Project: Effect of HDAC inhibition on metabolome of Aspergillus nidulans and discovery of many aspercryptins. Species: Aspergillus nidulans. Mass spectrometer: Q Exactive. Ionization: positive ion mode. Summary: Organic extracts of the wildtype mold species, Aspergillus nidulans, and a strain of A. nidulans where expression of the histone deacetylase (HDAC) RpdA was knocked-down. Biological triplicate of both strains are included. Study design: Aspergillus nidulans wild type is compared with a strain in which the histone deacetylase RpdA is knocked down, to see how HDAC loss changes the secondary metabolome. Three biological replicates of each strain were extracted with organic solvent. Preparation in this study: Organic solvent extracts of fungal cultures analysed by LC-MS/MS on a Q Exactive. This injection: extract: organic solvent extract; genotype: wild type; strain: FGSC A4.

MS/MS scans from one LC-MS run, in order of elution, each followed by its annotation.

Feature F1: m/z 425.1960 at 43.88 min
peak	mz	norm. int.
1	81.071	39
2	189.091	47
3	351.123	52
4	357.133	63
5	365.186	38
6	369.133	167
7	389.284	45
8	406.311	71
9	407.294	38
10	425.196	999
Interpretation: Likely formula C25H28O6 ([M+H]+, ion C25H29O6+). Estimated probability 0.98.
Candidates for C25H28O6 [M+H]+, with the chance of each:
C=CC(C)(C)c1cc(C2COc3cc(O)cc(O)c3C2=O)c(O)c(CC=C(C)C)c1O (in silico): 0.13
C=CC(C)(C)c1cc(C2COc3c(CC=C(C)C)c(O)cc(O)c3C2=O)c(O)cc1O: 0.05
something else: 0.82
Peak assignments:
425.196 C25H29O6+ precursor
369.133 C21H21O6+ loss of C4H8
357.133 C20H21O6+ loss of C5H8
351.123 C21H19O5+ loss of C4H10O
189.091 C12H13O2+
81.071 C6H9+

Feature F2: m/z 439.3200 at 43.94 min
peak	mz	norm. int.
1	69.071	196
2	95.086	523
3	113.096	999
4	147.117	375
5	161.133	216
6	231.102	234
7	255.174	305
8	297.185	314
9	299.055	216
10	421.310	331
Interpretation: Ion formula probably C29H43O3+. Estimated probability 0.86.
Peak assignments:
421.310 C29H41O2+ loss of H2O
297.185 C20H25O2+
255.174 C18H23O+
231.102 C14H15O3+
161.133 C12H17+
147.117 C11H15+
113.096 C7H13O+
95.086 C7H11+
69.071 C5H9+

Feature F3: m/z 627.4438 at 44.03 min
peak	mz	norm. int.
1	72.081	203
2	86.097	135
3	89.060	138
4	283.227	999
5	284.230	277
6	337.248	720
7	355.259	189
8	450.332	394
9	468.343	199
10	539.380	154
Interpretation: Likely formula C31H55N5O7 ([M+NH4]+, ion C31H59N6O7+). Likely class: Peptidomimetics. Estimated probability 0.98.
Peak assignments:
539.380 C28H51N4O6+ loss of C3H8N2O
86.097 C5H12N+
72.081 C4H10N+
